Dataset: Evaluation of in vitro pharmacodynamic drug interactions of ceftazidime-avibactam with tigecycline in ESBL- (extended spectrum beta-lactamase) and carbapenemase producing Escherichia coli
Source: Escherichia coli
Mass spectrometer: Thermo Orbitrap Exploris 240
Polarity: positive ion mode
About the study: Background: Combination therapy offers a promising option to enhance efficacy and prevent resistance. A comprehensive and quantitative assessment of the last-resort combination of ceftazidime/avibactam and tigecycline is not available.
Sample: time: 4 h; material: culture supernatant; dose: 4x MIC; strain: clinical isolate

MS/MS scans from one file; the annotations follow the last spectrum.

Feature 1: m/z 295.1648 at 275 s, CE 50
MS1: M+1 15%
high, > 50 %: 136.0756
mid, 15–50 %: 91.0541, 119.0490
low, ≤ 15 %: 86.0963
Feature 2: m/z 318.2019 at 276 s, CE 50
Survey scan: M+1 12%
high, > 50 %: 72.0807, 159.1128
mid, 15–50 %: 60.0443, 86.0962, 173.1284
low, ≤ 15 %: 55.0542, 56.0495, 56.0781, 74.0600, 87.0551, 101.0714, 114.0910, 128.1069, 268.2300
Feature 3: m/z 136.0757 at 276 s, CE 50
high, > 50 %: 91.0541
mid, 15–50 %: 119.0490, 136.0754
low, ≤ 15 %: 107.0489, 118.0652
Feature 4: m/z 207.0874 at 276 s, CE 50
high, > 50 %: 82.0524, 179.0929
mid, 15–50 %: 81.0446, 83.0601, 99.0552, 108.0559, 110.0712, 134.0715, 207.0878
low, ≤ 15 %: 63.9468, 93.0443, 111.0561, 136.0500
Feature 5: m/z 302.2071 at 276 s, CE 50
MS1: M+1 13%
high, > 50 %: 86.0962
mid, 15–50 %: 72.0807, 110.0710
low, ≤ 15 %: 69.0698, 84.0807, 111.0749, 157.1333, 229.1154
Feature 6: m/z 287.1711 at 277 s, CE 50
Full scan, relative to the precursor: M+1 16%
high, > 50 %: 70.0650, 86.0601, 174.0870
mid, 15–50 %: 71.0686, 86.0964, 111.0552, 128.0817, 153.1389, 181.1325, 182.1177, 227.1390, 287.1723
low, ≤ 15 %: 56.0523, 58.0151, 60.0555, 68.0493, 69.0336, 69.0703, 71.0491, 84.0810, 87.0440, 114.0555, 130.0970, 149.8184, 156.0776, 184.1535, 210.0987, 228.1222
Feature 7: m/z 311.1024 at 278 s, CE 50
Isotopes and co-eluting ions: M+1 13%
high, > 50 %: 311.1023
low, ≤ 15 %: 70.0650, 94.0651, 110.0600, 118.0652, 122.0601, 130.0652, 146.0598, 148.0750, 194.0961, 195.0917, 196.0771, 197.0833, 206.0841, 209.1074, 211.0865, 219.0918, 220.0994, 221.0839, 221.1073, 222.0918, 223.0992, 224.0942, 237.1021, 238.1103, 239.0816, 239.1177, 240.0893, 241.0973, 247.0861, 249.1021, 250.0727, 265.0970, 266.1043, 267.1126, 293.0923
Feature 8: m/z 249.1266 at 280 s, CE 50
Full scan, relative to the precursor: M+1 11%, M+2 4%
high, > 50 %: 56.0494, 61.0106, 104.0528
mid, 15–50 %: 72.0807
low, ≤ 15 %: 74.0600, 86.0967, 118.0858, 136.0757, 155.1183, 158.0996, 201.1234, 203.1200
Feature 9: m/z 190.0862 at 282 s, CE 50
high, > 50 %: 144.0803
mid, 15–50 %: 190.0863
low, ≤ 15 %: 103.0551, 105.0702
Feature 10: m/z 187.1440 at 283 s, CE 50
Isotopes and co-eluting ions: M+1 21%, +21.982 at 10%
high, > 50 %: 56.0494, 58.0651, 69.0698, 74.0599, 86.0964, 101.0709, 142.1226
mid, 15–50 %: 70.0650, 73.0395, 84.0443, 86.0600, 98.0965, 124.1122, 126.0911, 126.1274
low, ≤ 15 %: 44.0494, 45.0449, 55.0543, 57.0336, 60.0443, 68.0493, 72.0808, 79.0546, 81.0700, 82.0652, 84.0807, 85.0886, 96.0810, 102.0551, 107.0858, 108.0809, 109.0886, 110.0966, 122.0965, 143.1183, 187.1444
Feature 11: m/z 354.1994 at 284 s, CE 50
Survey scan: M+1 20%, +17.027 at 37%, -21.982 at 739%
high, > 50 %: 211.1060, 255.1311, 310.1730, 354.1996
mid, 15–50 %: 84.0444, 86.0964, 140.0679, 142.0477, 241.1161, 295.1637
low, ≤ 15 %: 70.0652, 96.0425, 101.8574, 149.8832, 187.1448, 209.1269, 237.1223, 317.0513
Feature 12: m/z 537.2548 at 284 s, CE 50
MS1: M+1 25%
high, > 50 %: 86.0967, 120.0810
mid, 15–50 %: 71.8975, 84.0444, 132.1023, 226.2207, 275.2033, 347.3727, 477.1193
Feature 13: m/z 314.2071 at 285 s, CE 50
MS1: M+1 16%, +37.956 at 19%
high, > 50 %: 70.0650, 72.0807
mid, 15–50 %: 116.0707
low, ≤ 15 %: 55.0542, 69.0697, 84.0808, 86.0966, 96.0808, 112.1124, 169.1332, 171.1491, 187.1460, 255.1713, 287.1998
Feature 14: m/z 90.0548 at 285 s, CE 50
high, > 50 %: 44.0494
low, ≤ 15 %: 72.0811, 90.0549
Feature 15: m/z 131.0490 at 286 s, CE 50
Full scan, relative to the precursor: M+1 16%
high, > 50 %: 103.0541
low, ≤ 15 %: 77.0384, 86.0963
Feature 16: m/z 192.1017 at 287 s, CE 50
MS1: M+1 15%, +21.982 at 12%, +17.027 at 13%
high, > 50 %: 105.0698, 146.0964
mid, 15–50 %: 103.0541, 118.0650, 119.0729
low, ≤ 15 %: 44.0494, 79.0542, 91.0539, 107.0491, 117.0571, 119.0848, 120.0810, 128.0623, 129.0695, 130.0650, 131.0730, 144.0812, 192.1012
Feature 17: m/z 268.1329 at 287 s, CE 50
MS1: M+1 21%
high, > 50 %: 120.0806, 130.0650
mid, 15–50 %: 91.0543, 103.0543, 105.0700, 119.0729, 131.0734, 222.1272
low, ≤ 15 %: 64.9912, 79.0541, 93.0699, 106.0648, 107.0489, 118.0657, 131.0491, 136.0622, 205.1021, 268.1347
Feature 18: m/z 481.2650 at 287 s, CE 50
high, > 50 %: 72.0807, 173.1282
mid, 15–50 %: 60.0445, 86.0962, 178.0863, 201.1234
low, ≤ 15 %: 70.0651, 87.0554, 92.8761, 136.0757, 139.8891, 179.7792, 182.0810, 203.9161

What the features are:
1 (295.1648): The ion is C15H23N2O4+. Class: Carboxylic acids and derivatives.
Peaks: 86.0963 = C5H12N+ | 91.0541 = C7H7+ | 119.0490 = C8H7O+ loss of C7H16N2O3 | 136.0756 = C8H10NO+ loss of C7H13NO3
2 (318.2019): Likely formula C14H27N3O5 ([M+H]+, ion C14H28N3O5+). Class: Carboxylic acids and derivatives.
Peaks: 55.0542 = C4H7+ | 56.0495 = C3H6N+ | 60.0443 = C2H6NO+ | 72.0807 = C4H10N+ | 74.0600 = C3H8NO+ | 86.0962 = C5H12N+ | 87.0551 = C3H7N2O+ | 101.0714 = C4H9N2O+ | 114.0910 = C6H12NO+ | 128.1069 = C7H14NO+ loss of C7H14N2O4 | 159.1128 = C7H15N2O2+ loss of C7H13NO3 | 173.1284 = C8H17N2O2+ loss of C6H11NO3
Possible structures for C14H27N3O5 [M+H]+ (probability): Ser-Val-Leu, CC(C)CC(NC(=O)C(NC(=O)C(N)CO)C(C)C)C(=O)O 0.12 | Ser-Leu-Val, CC(C)CC(NC(=O)C(N)CO)C(=O)NC(C(=O)O)C(C)C 0.06 | Ser-Val-Ile, CCC(C)C(NC(=O)C(NC(=O)C(N)CO)C(C)C)C(=O)O 0.04 | other 0.78
3 (136.0757): The ion is C8H10NO+. Possibly formed in the source.
Peaks: 91.0541 = C7H7+ loss of CH3NO | 107.0489 = C7H7O+ loss of CH3N | 119.0490 = C8H7O+ loss of NH3 | 136.0754 = precursor
4 (207.0874): The ion is C9H11N4O2+.
Peaks: 81.0446 = C4H5N2+ loss of C5H6N2O2 | 83.0601 = C4H7N2+ loss of C5H4N2O2 | 93.0443 = C5H5N2+ loss of C4H6N2O2 | 99.0552 = C4H7N2O+ loss of C5H4N2O | 108.0559 = C5H6N3+ loss of C4H5NO2 | 110.0712 = C5H8N3+ loss of C4H3NO2 | 111.0561 = C5H7N2O+ loss of C4H4N2O | 134.0715 = C7H8N3+ loss of C2H3NO2 | 136.0500 = C6H6N3O+ loss of C3H5NO | 179.0929 = C8H11N4O+ loss of CO | 207.0878 = precursor
5 (302.2071): Likely formula C14H27N3O4 ([M+H]+, ion C14H28N3O4+).
Peaks: 69.0698 = C5H9+ | 72.0807 = C4H10N+ | 84.0807 = C5H10N+ | 86.0962 = C5H12N+ | 110.0710 = C5H8N3+ loss of C9H20O4 | 157.1333 = C8H17N2O+ loss of C6H11NO3
6 (287.1711): Likely formula C12H22N4O4 ([M+H]+, ion C12H23N4O4+). Class: Carboxylic acids and derivatives.
Peaks: 68.0493 = C4H6N+ | 69.0336 = C4H5O+ | 69.0703 = C5H9+ | 70.0650 = C4H8N+ | 71.0491 = C4H7O+ | 84.0810 = C5H10N+ | 86.0601 = C4H8NO+ | 86.0964 = C5H12N+ | 87.0440 = C4H7O2+ | 111.0552 = C5H7N2O+ loss of C7H16N2O3 | 114.0555 = C5H8NO2+ loss of C7H15N3O2 | 128.0817 = C5H10N3O+ loss of C7H13NO3 | 130.0970 = C5H12N3O+ loss of C7H11NO3 | 153.1389 = C9H17N2+ loss of C3H6N2O4 | 174.0870 = C6H12N3O3+ loss of C6H11NO | 181.1325 = C10H17N2O+ loss of C2H6N2O3 | 182.1177 = C10H16NO2+ loss of C2H7N3O2 | 227.1390 = C11H19N2O3+ loss of CH4N2O | 228.1222 = C11H18NO4+ loss of CH5N3 | 287.1723 = precursor
7 (311.1024): Likely formula C17H14N2O4 ([M+H]+, ion C17H15N2O4+).
Peaks: 70.0650 = C4H8N+ | 94.0651 = C6H8N+ | 110.0600 = C6H8NO+ | 118.0652 = C8H8N+ loss of C9H7NO4 | 122.0601 = C7H8NO+ loss of C10H7NO3 | 130.0652 = C9H8N+ loss of C8H7NO4 | 146.0598 = C9H8NO+ loss of C8H7NO3 | 148.0750 = C9H10NO+ loss of C8H5NO3 | 194.0961 = C14H12N+ loss of C3H3NO4 | 195.0917 = C13H11N2+ loss of C4H4O4 | 197.0833 = C13H11NO+• | 206.0841 = C14H10N2+• | 209.1074 = C14H13N2+ loss of C3H2O4 | 211.0865 = C13H11N2O+ loss of C4H4O3 | 219.0918 = C15H11N2+ loss of C2H4O4 | 220.0994 = C15H12N2+• | 221.0839 = C15H11NO+• | 221.1073 = C15H13N2+ loss of C2H2O4 | 222.0918 = C15H12NO+ loss of C2H3NO3 | 237.1021 = C15H13N2O+ loss of C2H2O3 | 238.1103 = C15H14N2O+• | 239.0816 = C14H11N2O2+ loss of C3H4O2 | 239.1177 = C15H15N2O+ loss of C2O3 | 240.0893 = C14H12N2O2+• | 241.0973 = C14H13N2O2+ loss of C3H2O2 | 247.0861 = C16H11N2O+ loss of CH2O2 + H2O | 249.1021 = C16H13N2O+ loss of CH2O3 | 250.0727 = C15H10N2O2+• | 265.0970 = C16H13N2O2+ loss of CH2O2 | 267.1126 = C16H15N2O2+ loss of CO2 | 293.0923 = C17H13N2O3+ loss of H2O | 311.1023 = precursor
8 (249.1266): Formula C10H20N2O3S, ion [M+H]+. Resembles met-val (CSCCC(N)C(=O)NC(C(=O)O)C(C)C) but not peak for peak; possibly an isomer. Class: Carboxylic acids and derivatives.
Peaks: 56.0494 = C3H6N+ loss of C7H15NO3S | 61.0106 = C2H5S+ loss of C8H16N2O3 | 72.0807 = C4H10N+ loss of C6H11NO3S | 74.0600 = C3H8NO+ loss of C7H13NO2S | 86.0967 = C5H12N+ loss of C5H9NO3S | 104.0528 = C4H10NS+ loss of C6H11NO3 | 118.0858 = C5H12NO2+ loss of C5H9NOS | 136.0757 = C8H10NO+ loss of C2H11NO2S | 155.1183 = C8H15N2O+ loss of C2H6O2S | 158.0996 = C8H16NS+ loss of C2H5NO3 | 201.1234 = C9H17N2O3+ loss of CH4S
9 (190.0862): Likely formula C11H11NO2 ([M+H]+, ion C11H12NO2+).
Peaks: 103.0551 = C8H7+ loss of C3H5NO2 | 105.0702 = C8H9+ loss of C3H3NO2 | 144.0803 = C10H10N+ loss of CH2O2 | 190.0863 = precursor
10 (187.1440): The ion is C9H19N2O2+.
Peaks: 44.0494 = C2H6N+ loss of C7H13NO2 | 55.0543 = C4H7+ loss of C5H12N2O2 | 56.0494 = C3H6N+ loss of C6H13NO2 | 57.0336 = C3H5O+ loss of C6H14N2O | 58.0651 = C3H8N+ loss of C6H11NO2 | 60.0443 = C2H6NO+ loss of C7H13NO | 68.0493 = C4H6N+ loss of C5H13NO2 | 69.0698 = C5H9+ loss of C4H10N2O2 | 70.0650 = C4H8N+ loss of C5H11NO2 | 72.0808 = C4H10N+ loss of C5H9NO2 | 73.0395 = C2H5N2O+ loss of C7H14O | 74.0599 = C3H8NO+ loss of C6H11NO | 79.0546 = C6H7+ loss of C3H12N2O2 | 81.0700 = C6H9+ loss of C3H10N2O2 | 82.0652 = C5H8N+ loss of C4H11NO2 | 84.0443 = C4H6NO+ loss of C5H13NO | 84.0807 = C5H10N+ loss of C4H9NO2 | 86.0600 = C4H8NO+ loss of C5H11NO | 86.0964 = C5H12N+ loss of C4H7NO2 | 96.0810 = C6H10N+ loss of C3H9NO2 | 98.0965 = C6H12N+ loss of C3H7NO2 | 101.0709 = C4H9N2O+ loss of C5H10O | 102.0551 = C4H8NO2+ loss of C5H11N | 107.0858 = C8H11+ loss of CH8N2O2 | 108.0809 = C7H10N+ loss of C2H9NO2 | 110.0966 = C7H12N+ loss of C2H7NO2 | 122.0965 = C8H12N+ loss of CH7NO2 | 124.1122 = C8H14N+ loss of CH5NO2 | 126.0911 = C7H12NO+ loss of C2H7NO | 126.1274 = C8H16N+ loss of CH3NO2 | 142.1226 = C8H16NO+ loss of CH3NO | 143.1183 = C7H15N2O+ loss of C2H4O | 187.1444 = precursor
11 (354.1994): Likely formula C15H29N3O5 ([M+Na]+, ion C15H29N3NaO5+).
Peaks: 70.0652 = C4H8N+ | 84.0444 = C4H6NO+ | 86.0964 = C5H12N+ | 96.0425 = C3H7NNaO+ | 140.0679 = C5H11NNaO2+ | 142.0477 = C4H9NNaO3+ | 209.1269 = C9H18N2NaO2+ loss of C6H11NO3 | 211.1060 = C8H16N2NaO3+ loss of C7H13NO2 | 237.1223 = C12H17N2O3+ loss of C3H12NNaO2 | 241.1161 = C9H18N2NaO4+ loss of C6H11NO | 255.1311 = C10H20N2NaO4+ loss of C5H9NO | 310.1730 = C13H25N3NaO4+ loss of C2H4O | 354.1996 = precursor
12 (537.2548): Likely formula C25H36N4O9 ([M+H]+, ion C25H37N4O9+). Class: Polypeptides.
Peaks: 84.0444 = C4H6NO+ | 86.0967 = C5H12N+ | 120.0810 = C8H10N+ | 132.1023 = C6H14NO2+
Possible structures for C25H36N4O9 [M+H]+ (probability): CCC(C)C(NC(=O)C(CCC(=O)O)NC(=O)C(CCC(=O)O)NC(=O)C(N)Cc1ccccc1)C(=O)O 0.12 | other 0.88
13 (314.2071): Likely formula C15H27N3O4 ([M+H]+, ion C15H28N3O4+). Class: Carboxylic acids and derivatives.
Peaks: 55.0542 = C4H7+ | 69.0697 = C5H9+ | 70.0650 = C4H8N+ | 72.0807 = C4H10N+ | 84.0808 = C5H10N+ | 86.0966 = C5H12N+ | 96.0808 = C6H10N+ | 112.1124 = C7H14N+ | 116.0707 = C5H10NO2+ loss of C10H18N2O2 | 169.1332 = C9H17N2O+ loss of C6H11NO3 | 171.1491 = C9H19N2O+ loss of C6H9NO3
Possible structures for C15H27N3O4 [M+H]+ (probability): Val-Val-Pro, CC(C)C(N)C(=O)NC(C(=O)N1CCCC1C(=O)O)C(C)C 0.45 | other 0.55
14 (90.0548): The ion is C3H8NO2+. Class: Carboxylic acids and derivatives. Possibly formed in the source.
Peaks: 44.0494 = C2H6N+ loss of CH2O2 | 90.0549 = precursor
15 (131.0490): The ion is C9H7O+.
Peaks: 77.0384 = C6H5+ loss of C3H2O | 103.0541 = C8H7+ loss of CO
16 (192.1017): The ion is C11H14NO2+.
Peaks: 44.0494 = C2H6N+ loss of C9H8O2 | 79.0542 = C6H7+ loss of C5H7NO2 | 91.0539 = C7H7+ loss of C4H7NO2 | 103.0541 = C8H7+ loss of C3H7NO2 | 105.0698 = C8H9+ loss of C3H5NO2 | 118.0650 = C8H8N+ loss of C3H6O2 | 119.0729 = C8H9N+• | 120.0810 = C8H10N+ loss of C3H4O2 | 129.0695 = C10H9+ loss of CH5NO2 | 130.0650 = C9H8N+ loss of C2H6O2 | 146.0964 = C10H12N+ loss of CH2O2 | 192.1012 = precursor
17 (268.1329): The ion is C17H18NO2+. Class: Carboxylic acids and derivatives.
Peaks: 79.0541 = C6H7+ loss of C11H11NO2 | 91.0543 = C7H7+ loss of C10H11NO2 | 93.0699 = C7H9+ loss of C10H9NO2 | 103.0543 = C8H7+ loss of C9H11NO2 | 105.0700 = C8H9+ loss of C9H9NO2 | 106.0648 = C7H8N+ loss of C10H10O2 | 107.0489 = C7H7O+ loss of C10H11NO | 118.0657 = C8H8N+ loss of C9H10O2 | 119.0729 = C8H9N+• | 120.0806 = C8H10N+ loss of C9H8O2 | 130.0650 = C9H8N+ loss of C8H10O2 | 131.0491 = C9H7O+ loss of C8H11NO | 131.0734 = C9H9N+• | 222.1272 = C16H16N+ loss of CH2O2 | 268.1347 = precursor
Possible structures (probability): O=C(O)C(Cc1ccccc1)NCC(O)c1ccccc1 as [M+H-H2O]+ (in silico) 0.17 | 2-(1,3-dihydroisoindol-2-yl)-3-phenylpropanoic acid, O=C(O)C(Cc1ccccc1)N1Cc2ccccc2C1 as [M+H]+ 0.09 | other 0.74
18 (481.2650): The ion is C23H37N4O7+. Class: Polypeptides.
Peaks: 60.0445 = C2H6NO+ | 70.0651 = C4H8N+ | 72.0807 = C4H10N+ | 86.0962 = C5H12N+ | 87.0554 = C3H7N2O+ | 136.0757 = C8H10NO+ | 173.1282 = C8H17N2O2+ | 178.0863 = C10H12NO2+ | 182.0810 = C9H12NO3+ | 201.1234 = C9H17N2O3+
